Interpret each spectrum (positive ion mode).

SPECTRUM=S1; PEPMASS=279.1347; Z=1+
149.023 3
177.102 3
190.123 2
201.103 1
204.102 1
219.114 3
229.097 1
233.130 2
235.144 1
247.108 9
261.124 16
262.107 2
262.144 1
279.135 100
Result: Best ion formula, uncertain: C14H19N2O4+. May be an in-source fragment. Retention time: 164 s.
Peaks: 149.023: C8H5O3+ loss of C6H14N2O; 177.102: C10H13N2O+ loss of C4H6O3; 190.123: C12H16NO+ loss of C2H3NO3; 201.103: C12H13N2O+ loss of C2H6O3; 204.102: C12H14NO2+ loss of C2H5NO2; 229.097: C13H13N2O2+ loss of CH6O2; 233.130: C13H17N2O2+ loss of CH2O2; 235.144: C13H19N2O2+ loss of CO2; 247.108: C13H15N2O3+ loss of CH4O; 261.124: C14H17N2O3+ loss of H2O; 262.107: C14H16NO4+ loss of NH3; 279.135: precursor

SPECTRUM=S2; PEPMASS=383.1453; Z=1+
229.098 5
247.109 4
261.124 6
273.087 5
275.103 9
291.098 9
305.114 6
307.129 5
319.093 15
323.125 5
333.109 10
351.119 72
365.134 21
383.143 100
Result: C17H23N2O8+; most likely C17H22N2O8 as [M+H]+. No structure assigned. Retention time: 165 s.
Peaks: 229.098: C13H13N2O2+ loss of C4H10O6; 247.109: C13H15N2O3+ loss of C4H8O5; 261.124: C14H17N2O3+ loss of C3H6O5; 273.087: C14H13N2O4+ loss of C3H10O4; 275.103: C14H15N2O4+ loss of C3H8O4; 291.098: C14H15N2O5+ loss of C3H8O3; 305.114: C15H17N2O5+ loss of C2H6O3; 307.129: C15H19N2O5+ loss of C2H4O3; 319.093: C15H15N2O6+ loss of C2H8O2; 323.125: C15H19N2O6+ loss of C2H4O2; 333.109: C16H17N2O6+ loss of CH6O2; 351.119: C16H19N2O7+ loss of CH4O; 365.134: C17H21N2O7+ loss of H2O; 383.143: precursor

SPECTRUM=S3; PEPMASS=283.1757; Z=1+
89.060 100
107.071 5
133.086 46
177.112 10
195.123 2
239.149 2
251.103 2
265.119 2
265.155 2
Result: Neutral formula C12H26O7 ([M+H]+); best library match Hexaethylene glycol, SMILES OCCOCCOCCOCCOCCOCCO. Compound class: Organic oxygen compounds / Organooxygen compounds. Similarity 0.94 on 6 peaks. Retention time: 165 s.
Peaks: 89.060: C4H9O2+ loss of C8H18O5; 133.086: C6H13O3+ loss of C6H14O4; 177.112: C8H17O4+ loss of C4H10O3; 195.123: C8H19O5+ loss of C4H8O2; 239.149: C10H23O6+ loss of C2H4O

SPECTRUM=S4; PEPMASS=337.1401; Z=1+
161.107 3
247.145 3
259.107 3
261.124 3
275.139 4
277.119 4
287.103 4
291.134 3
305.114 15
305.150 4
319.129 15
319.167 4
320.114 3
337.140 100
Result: Best ion formula, uncertain: C16H21N2O6+. Retention time: 166 s.
Peaks: 161.107: C10H13N2+ loss of C6H8O6; 247.145: C14H19N2O2+ loss of C2H2O4; 259.107: C14H15N2O3+ loss of C2H6O3; 261.124: C14H17N2O3+ loss of C2H4O3; 275.139: C15H19N2O3+ loss of CH2O3; 277.119: C14H17N2O4+ loss of C2H4O2; 287.103: C15H15N2O4+ loss of CH6O2; 291.134: C15H19N2O4+ loss of CH2O2; 305.114: C15H17N2O5+ loss of CH4O; 319.129: C16H19N2O5+ loss of H2O; 320.114: C16H18NO6+ loss of NH3; 337.140: precursor

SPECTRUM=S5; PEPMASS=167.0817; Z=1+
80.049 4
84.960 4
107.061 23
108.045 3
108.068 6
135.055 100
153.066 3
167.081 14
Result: Composition C8H11N2O2+; not identified further. Retention time: 166 s.
Peaks: 107.061: C6H7N2+ loss of C2H4O2; 135.055: C7H7N2O+ loss of CH4O; 167.081: precursor

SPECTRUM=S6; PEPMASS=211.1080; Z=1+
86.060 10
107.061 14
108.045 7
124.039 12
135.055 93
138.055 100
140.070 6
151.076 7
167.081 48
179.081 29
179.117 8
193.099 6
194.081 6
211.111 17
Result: Composition C10H15N2O3+; not identified further. Retention time: 167 s.
Peaks: 86.060: C4H8NO+ loss of C6H7NO2; 107.061: C6H7N2+ loss of C4H8O3; 108.045: C6H6NO+ loss of C4H9NO2; 124.039: C6H6NO2+ loss of C4H9NO; 135.055: C7H7N2O+ loss of C3H8O2; 138.055: C7H8NO2+ loss of C3H7NO; 140.070: C7H10NO2+ loss of C3H5NO; 151.076: C9H11O2+ loss of CH4N2O; 167.081: C8H11N2O2+ loss of C2H4O; 179.081: C9H11N2O2+ loss of CH4O; 194.081: C10H12NO3+ loss of NH3

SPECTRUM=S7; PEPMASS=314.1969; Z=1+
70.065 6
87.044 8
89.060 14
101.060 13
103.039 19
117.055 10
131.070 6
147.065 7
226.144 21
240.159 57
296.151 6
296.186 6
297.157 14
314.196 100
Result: C16H28NO5+; most likely C16H27NO5 as [M+H]+. No structure assigned. Retention time: 171 s.
Peaks: 70.065: C4H8N+; 87.044: C4H7O2+; 89.060: C4H9O2+; 101.060: C5H9O2+; 103.039: C4H7O3+; 117.055: C5H9O3+ loss of C11H19NO2; 131.070: C6H11O3+ loss of C10H17NO2; 147.065: C6H11O4+ loss of C10H17NO; 226.144: C12H20NO3+ loss of C4H8O2; 240.159: C13H22NO3+ loss of C3H6O2; 296.186: C16H26NO4+ loss of H2O; 314.196: precursor

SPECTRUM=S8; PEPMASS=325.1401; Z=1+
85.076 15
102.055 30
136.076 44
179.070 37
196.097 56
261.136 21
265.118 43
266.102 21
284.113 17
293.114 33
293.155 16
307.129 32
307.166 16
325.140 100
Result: Composition C15H21N2O6+; not identified further. Likely class: Carboxylic acids and derivatives. Retention time: 172 s.
Peaks: 85.076: C4H9N2+; 102.055: C4H8NO2+; 136.076: C8H10NO+ loss of C7H11NO5; 179.070: C10H11O3+ loss of C5H10N2O3; 196.097: C10H14NO3+ loss of C5H7NO3; 265.118: C13H17N2O4+ loss of C2H4O2; 266.102: C13H16NO5+ loss of C2H5NO; 284.113: C13H18NO6+ loss of C2H3N; 293.114: C14H17N2O5+ loss of CH4O; 307.129: C15H19N2O5+ loss of H2O; 325.140: precursor

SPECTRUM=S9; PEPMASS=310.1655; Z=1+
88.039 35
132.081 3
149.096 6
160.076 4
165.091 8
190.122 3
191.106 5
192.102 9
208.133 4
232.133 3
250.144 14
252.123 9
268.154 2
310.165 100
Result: Composition C16H24NO5+; not identified further. Retention time: 173 s.
Peaks: 88.039: C3H6NO2+; 132.081: C9H10N+ loss of C7H14O5; 149.096: C10H13O+ loss of C6H11NO4; 160.076: C10H10NO+ loss of C6H14O4; 165.091: C10H13O2+ loss of C6H11NO3; 190.122: C12H16NO+ loss of C4H8O4; 191.106: C12H15O2+ loss of C4H9NO3; 192.102: C11H14NO2+ loss of C5H10O3; 208.133: C12H18NO2+ loss of C4H6O3; 232.133: C14H18NO2+ loss of C2H6O3; 250.144: C14H20NO3+ loss of C2H4O2; 252.123: C13H18NO4+ loss of C3H6O; 268.154: C14H22NO4+ loss of C2H2O; 310.165: precursor

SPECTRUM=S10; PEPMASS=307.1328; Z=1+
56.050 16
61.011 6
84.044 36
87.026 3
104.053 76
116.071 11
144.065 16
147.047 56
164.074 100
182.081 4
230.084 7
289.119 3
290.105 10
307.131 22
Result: Composition C12H23N2O5S+; not identified further. Likely class: Carboxylic acids and derivatives. Retention time: 173 s.
Peaks: 56.050: C3H6N+; 61.011: C2H5S+; 84.044: C4H6NO+; 104.053: C4H10NS+; 116.071: C5H10NO2+ loss of C7H13NO3S; 144.065: C6H10NO3+ loss of C6H13NO2S; 147.047: C6H11O2S+ loss of C6H12N2O3; 164.074: C6H14NO2S+ loss of C6H9NO3; 182.081: C9H12NO3+ loss of C3H11NO2S; 230.084: C10H16NO3S+ loss of C2H7NO2; 290.105: C12H20NO5S+ loss of NH3; 307.131: precursor

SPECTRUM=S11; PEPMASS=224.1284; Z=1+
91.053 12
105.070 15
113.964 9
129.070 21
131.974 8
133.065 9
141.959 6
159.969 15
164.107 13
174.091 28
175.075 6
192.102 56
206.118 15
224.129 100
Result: Composition C12H18NO3+; not identified further. Retention time: 173 s.
Peaks: 91.053: C7H7+ loss of C5H11NO3; 105.070: C8H9+ loss of C4H9NO3; 129.070: C10H9+ loss of C2H9NO3; 133.065: C9H9O+ loss of C3H9NO2; 164.107: C10H14NO+ loss of C2H4O2; 174.091: C11H12NO+ loss of CH6O2; 175.075: C11H11O2+ loss of CH7NO; 192.102: C11H14NO2+ loss of CH4O; 206.118: C12H16NO2+ loss of H2O; 224.129: precursor

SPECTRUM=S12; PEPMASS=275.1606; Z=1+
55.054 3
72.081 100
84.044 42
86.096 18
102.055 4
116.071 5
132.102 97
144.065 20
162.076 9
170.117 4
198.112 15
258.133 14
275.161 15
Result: C12H23N2O5+; most likely C12H22N2O5 as [M+H]+. No structure assigned. Likely class: Carboxylic acids and derivatives. Retention time: 174 s.
Peaks: 72.081: C4H10N+; 84.044: C4H6NO+ loss of C8H17NO4; 86.096: C5H12N+ loss of C7H11NO5; 116.071: C5H10NO2+ loss of C7H13NO3; 132.102: C6H14NO2+ loss of C6H9NO3; 144.065: C6H10NO3+ loss of C6H13NO2; 162.076: C6H12NO4+ loss of C6H11NO; 170.117: C9H16NO2+ loss of C3H7NO3; 198.112: C10H16NO3+ loss of C2H7NO2; 258.133: C12H20NO5+ loss of NH3; 275.161: precursor
Structure candidates for C12H22N2O5 [M+H]+, most likely first: 14% COC(=O)C(N)CCC(=O)NC(C(=O)OC)C(C)C (in silico); 86% something else

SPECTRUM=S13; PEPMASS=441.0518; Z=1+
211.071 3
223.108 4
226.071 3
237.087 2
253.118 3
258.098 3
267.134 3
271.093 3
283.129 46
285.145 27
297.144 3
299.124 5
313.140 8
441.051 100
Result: No annotation. Retention time: 174 s.

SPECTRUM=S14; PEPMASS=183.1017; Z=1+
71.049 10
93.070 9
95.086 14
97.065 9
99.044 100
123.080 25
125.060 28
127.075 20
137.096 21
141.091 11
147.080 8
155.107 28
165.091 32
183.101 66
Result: Composition C10H15O3+; not identified further. Retention time: 174 s.
Peaks: 71.049: C4H7O+ loss of C6H8O2; 93.070: C7H9+ loss of C3H6O3; 95.086: C7H11+ loss of C3H4O3; 97.065: C6H9O+ loss of C4H6O2; 99.044: C5H7O2+ loss of C5H8O; 125.060: C7H9O2+ loss of C3H6O; 127.075: C7H11O2+ loss of C3H4O; 137.096: C9H13O+ loss of CH2O2; 141.091: C8H13O2+ loss of C2H2O; 147.080: C10H11O+ loss of 2 H2O; 155.107: C9H15O2+ loss of CO; 165.091: C10H13O2+ loss of H2O; 183.101: precursor

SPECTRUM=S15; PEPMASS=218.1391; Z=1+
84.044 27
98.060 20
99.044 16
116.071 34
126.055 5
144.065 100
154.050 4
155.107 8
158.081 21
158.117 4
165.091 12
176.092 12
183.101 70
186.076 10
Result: Composition C10H20NO4+; not identified further. Retention time: 175 s.
Peaks: 84.044: C4H6NO+ loss of C6H14O3; 98.060: C5H8NO+ loss of C5H12O3; 99.044: C5H7O2+ loss of C5H13NO2; 116.071: C5H10NO2+ loss of C5H10O2; 144.065: C6H10NO3+ loss of C4H10O; 155.107: C9H15O2+ loss of CH5NO2; 158.081: C7H12NO3+ loss of C3H8O; 158.117: C8H16NO2+ loss of C2H4O2; 165.091: C10H13O2+ loss of 2 H2O + NH3; 176.092: C7H14NO4+ loss of C3H6; 183.101: C10H15O3+ loss of H2O + NH3

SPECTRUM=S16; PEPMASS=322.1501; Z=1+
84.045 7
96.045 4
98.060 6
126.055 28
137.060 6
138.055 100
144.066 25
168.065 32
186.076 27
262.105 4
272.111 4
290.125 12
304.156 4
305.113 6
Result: C13H24NO8+; most likely C13H23NO8 as [M+H]+. No structure assigned. Likely class: Organooxygen compounds. Retention time: 175 s.
Peaks: 84.045: C4H6NO+; 96.045: C5H6NO+; 98.060: C5H8NO+; 126.055: C6H8NO2+ loss of C7H16O6; 137.060: C8H9O2+ loss of C5H15NO6; 138.055: C7H8NO2+ loss of C6H16O6; 144.066: C6H10NO3+ loss of C7H14O5; 168.065: C8H10NO3+ loss of C5H14O5; 186.076: C8H12NO4+ loss of C5H12O4; 290.125: C12H20NO7+ loss of CH4O
Structure candidates for C13H23NO8 [M+H]+, most likely first: 30% COC(=O)C(C)OC1C(O)C(CO)OC(OC)C1NC(C)=O; 3% CC(=O)NC1C(OCCCCC(=O)O)OC(CO)C(O)C1O; 67% something else

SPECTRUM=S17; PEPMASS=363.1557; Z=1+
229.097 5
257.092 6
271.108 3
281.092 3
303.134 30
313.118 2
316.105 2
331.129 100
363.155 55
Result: C18H23N2O6+; most likely C18H22N2O6 as [M+H]+. No structure assigned. Retention time: 175 s.
Peaks: 229.097: C13H13N2O2+ loss of C5H10O4; 257.092: C14H13N2O3+ loss of C4H10O3; 303.134: C16H19N2O4+ loss of C2H4O2; 331.129: C17H19N2O5+ loss of CH4O; 363.155: precursor

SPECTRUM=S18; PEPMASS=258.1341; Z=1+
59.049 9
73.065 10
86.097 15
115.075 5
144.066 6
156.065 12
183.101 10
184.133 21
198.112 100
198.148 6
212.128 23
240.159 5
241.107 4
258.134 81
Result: Composition C12H20NO5+; not identified further. Likely class: Carboxylic acids and derivatives. Retention time: 176 s.
Peaks: 59.049: C3H7O+ loss of C9H13NO4; 73.065: C4H9O+ loss of C8H11NO4; 86.097: C5H12N+ loss of C7H8O5; 115.075: C6H11O2+ loss of C6H9NO3; 144.066: C6H10NO3+ loss of C6H10O2; 156.065: C7H10NO3+ loss of C5H10O2; 183.101: C10H15O3+ loss of C2H5NO2; 184.133: C10H18NO2+ loss of C2H2O3; 198.112: C10H16NO3+ loss of C2H4O2; 212.128: C11H18NO3+ loss of CH2O2; 241.107: C12H17O5+ loss of NH3; 258.134: precursor

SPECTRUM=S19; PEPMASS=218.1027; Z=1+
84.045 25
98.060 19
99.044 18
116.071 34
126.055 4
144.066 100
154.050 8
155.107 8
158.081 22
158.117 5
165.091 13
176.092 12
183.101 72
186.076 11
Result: C9H16NO5+; most likely C9H15NO5 as [M+H]+. No structure assigned. Likely class: Carboxylic acids and derivatives. Retention time: 176 s.
Peaks: 84.045: C4H6NO+ loss of C5H10O4; 98.060: C5H8NO+ loss of C4H8O4; 99.044: C5H7O2+ loss of C4H9NO3; 116.071: C5H10NO2+ loss of C4H6O3; 126.055: C6H8NO2+ loss of C3H8O3; 144.066: C6H10NO3+ loss of C3H6O2; 154.050: C7H8NO3+ loss of C2H8O2; 158.081: C7H12NO3+ loss of C2H4O2; 176.092: C7H14NO4+ loss of C2H2O; 186.076: C8H12NO4+ loss of CH4O
Structure candidates for C9H15NO5 [M+H]+, most likely first: 45% dimethyl (2S)-2-acetamidopentanedioate, COC(=O)CCC(NC(C)=O)C(=O)OC; 16% 2-(butanoylamino)pentanedioic acid, CCCC(=O)NC(CCC(=O)O)C(=O)O; 39% something else

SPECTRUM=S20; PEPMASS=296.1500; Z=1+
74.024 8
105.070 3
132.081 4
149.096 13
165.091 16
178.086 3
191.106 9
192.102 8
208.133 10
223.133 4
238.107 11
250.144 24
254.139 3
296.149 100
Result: C15H22NO5+; most likely C15H21NO5 as [M+H]+. No structure assigned. Retention time: 177 s.
Peaks: 74.024: C2H4NO2+; 105.070: C8H9+ loss of C7H13NO5; 132.081: C9H10N+ loss of C6H12O5; 149.096: C10H13O+ loss of C5H9NO4; 165.091: C10H13O2+ loss of C5H9NO3; 178.086: C10H12NO2+ loss of C5H10O3; 191.106: C12H15O2+ loss of C3H7NO3; 192.102: C11H14NO2+ loss of C4H8O3; 208.133: C12H18NO2+ loss of C3H4O3; 223.133: C13H19O3+ loss of C2H3NO2; 238.107: C12H16NO4+ loss of C3H6O; 250.144: C14H20NO3+ loss of CH2O2; 254.139: C13H20NO4+ loss of C2H2O; 296.149: precursor

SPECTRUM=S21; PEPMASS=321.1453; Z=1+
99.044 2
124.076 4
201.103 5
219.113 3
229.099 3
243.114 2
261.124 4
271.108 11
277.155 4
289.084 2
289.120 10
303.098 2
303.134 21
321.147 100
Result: No confident match or formula. Retention time: 177 s.

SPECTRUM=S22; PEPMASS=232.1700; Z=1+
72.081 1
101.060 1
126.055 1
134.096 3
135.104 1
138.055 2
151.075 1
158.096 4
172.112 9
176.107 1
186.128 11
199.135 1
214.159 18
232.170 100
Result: C15H22NO+; most likely C15H21NO as [M+H]+. No structure assigned. Retention time: 178 s.
Peaks: 72.081: C4H10N+ loss of C11H12O; 134.096: C9H12N+ loss of C6H10O; 158.096: C11H12N+ loss of C4H10O; 172.112: C12H14N+ loss of C3H8O; 186.128: C13H16N+ loss of C2H6O; 214.159: C15H20N+ loss of H2O; 232.170: precursor

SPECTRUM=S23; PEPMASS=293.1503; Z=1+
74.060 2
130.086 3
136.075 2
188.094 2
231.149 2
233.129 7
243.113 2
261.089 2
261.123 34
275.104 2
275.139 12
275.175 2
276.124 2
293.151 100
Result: Composition C15H21N2O4+; not identified further. Retention time: 178 s.
Peaks: 74.060: C3H8NO+; 130.086: C6H12NO2+ loss of C9H9NO2; 136.075: C8H10NO+ loss of C7H11NO3; 231.149: C14H19N2O+ loss of CH2O3; 233.129: C13H17N2O2+ loss of C2H4O2; 243.113: C14H15N2O2+ loss of CH6O2; 261.123: C14H17N2O3+ loss of CH4O; 275.139: C15H19N2O3+ loss of H2O; 276.124: C15H18NO4+ loss of NH3; 293.151: precursor

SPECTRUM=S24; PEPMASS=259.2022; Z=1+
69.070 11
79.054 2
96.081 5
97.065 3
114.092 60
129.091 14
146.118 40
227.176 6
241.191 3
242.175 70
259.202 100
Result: C13H27N2O3+; most likely C13H26N2O3 as [M+H]+. No structure assigned. Likely class: Fatty Acyls. Retention time: 178 s.
Peaks: 69.070: C5H9+ loss of C8H18N2O3; 96.081: C6H10N+ loss of C7H17NO3; 97.065: C6H9O+ loss of C7H18N2O2; 114.092: C6H12NO+ loss of C7H15NO2; 129.091: C7H13O2+ loss of C6H14N2O; 146.118: C7H16NO2+ loss of C6H11NO; 227.176: C12H23N2O2+ loss of CH4O; 241.191: C13H25N2O2+ loss of H2O; 242.175: C13H24NO3+ loss of NH3; 259.202: precursor
Structure candidates for C13H26N2O3 [M+H]+, most likely first: 21% methyl 6-(6-aminohexanoylamino)hexanoate, COC(=O)CCCCCNC(=O)CCCCCN (in silico); 79% something else

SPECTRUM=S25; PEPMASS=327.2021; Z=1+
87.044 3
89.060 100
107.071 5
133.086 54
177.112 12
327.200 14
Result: Composition C14H31O8+; not identified further. Likely class: Organooxygen compounds. Retention time: 179 s.
Peaks: 89.060: C4H9O2+; 107.071: C4H11O3+; 133.086: C6H13O3+ loss of C8H18O5; 177.112: C8H17O4+ loss of C6H14O4; 327.200: precursor

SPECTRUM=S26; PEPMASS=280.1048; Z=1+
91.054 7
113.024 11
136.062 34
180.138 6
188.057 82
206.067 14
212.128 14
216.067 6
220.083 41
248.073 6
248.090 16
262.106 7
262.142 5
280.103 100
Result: C11H14N5O4+; most likely C11H13N5O4 as [M+H]+. No structure assigned. Likely class: Carboxylic acids and derivatives. Retention time: 179 s.
Peaks: 91.054: C7H7+ loss of C4H7N5O4; 113.024: C5H5O3+ loss of C6H9N5O; 136.062: C5H6N5+ loss of C6H8O4; 188.057: C8H6N5O+ loss of C3H8O3; 206.067: C8H8N5O2+ loss of C3H6O2; 220.083: C9H10N5O2+ loss of C2H4O2; 280.103: precursor
Structure candidates for C11H13N5O4 [M+H]+, most likely first: 17% COC(=O)CC(Nc1ncnc2nc[nH]c12)C(=O)OC (in silico); 83% something else

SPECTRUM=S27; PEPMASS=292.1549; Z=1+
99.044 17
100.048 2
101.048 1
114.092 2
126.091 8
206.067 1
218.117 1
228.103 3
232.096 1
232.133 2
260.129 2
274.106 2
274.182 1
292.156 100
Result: Composition C16H22NO4+; not identified further. Retention time: 182 s.
Peaks: 99.044: C5H7O2+ loss of C11H15NO2; 114.092: C6H12NO+ loss of C10H10O3; 126.091: C7H12NO+ loss of C9H10O3; 218.117: C13H16NO2+ loss of C3H6O2; 228.103: C14H14NO2+ loss of C2H8O2; 232.096: C13H14NO3+ loss of C3H8O; 232.133: C14H18NO2+ loss of C2H4O2; 260.129: C15H18NO3+ loss of CH4O; 292.156: precursor

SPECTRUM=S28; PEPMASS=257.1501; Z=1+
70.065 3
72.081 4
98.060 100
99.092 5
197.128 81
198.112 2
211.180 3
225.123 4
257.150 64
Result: Composition C12H21N2O4+; not identified further. Likely class: Carboxylic acids and derivatives. Retention time: 182 s.
Peaks: 98.060: C5H8NO+ loss of C7H13NO3; 99.092: C5H11N2+ loss of C7H10O4; 197.128: C10H17N2O2+ loss of C2H4O2; 257.150: precursor

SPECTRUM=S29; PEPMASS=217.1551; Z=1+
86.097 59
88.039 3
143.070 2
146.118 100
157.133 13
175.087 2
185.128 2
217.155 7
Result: C10H21N2O3+; most likely C10H20N2O3 as [M+H]+. No structure assigned. Likely class: Carboxylic acids and derivatives. Retention time: 182 s.
Peaks: 86.097: C5H12N+ loss of C5H9NO3; 146.118: C7H16NO2+ loss of C3H5NO; 157.133: C8H17N2O+ loss of C2H4O2; 217.155: precursor

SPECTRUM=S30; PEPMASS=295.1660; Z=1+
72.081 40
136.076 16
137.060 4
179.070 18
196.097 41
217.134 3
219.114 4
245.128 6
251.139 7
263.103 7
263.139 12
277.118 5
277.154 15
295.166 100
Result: C15H23N2O4+; most likely C15H22N2O4 as [M+H]+. No structure assigned. Likely class: Carboxylic acids and derivatives. Retention time: 184 s.
Peaks: 72.081: C4H10N+; 136.076: C8H10NO+ loss of C7H13NO3; 137.060: C8H9O2+ loss of C7H14N2O2; 179.070: C10H11O3+ loss of C5H12N2O; 196.097: C10H14NO3+ loss of C5H9NO; 217.134: C13H17N2O+ loss of C2H6O3; 219.114: C12H15N2O2+ loss of C3H8O2; 245.128: C14H17N2O2+ loss of CH6O2; 251.139: C13H19N2O3+ loss of C2H4O; 263.139: C14H19N2O3+ loss of CH4O; 277.154: C15H21N2O3+ loss of H2O; 295.166: precursor
Structure candidates for C15H22N2O4 [M+H]+, most likely first: 28% COC(=O)C(Cc1ccc(O)cc1)NC(=O)C(N)C(C)C; 72% something else

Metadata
Listed for the study as a whole: environmental samples, Synechococcus
Acquired on: Q Exactive
Study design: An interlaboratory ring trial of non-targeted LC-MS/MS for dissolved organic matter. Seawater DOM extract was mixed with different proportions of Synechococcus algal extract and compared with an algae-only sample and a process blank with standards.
Method: positive mode, Q Exactive, MS2 DDA
Material: marine DOM extract with 45 ug/mL algae extract added
Project: DOM LCMS Interlab Ring Trial - Lab 2
Keywords: Interlab DOM LCMS ring trial
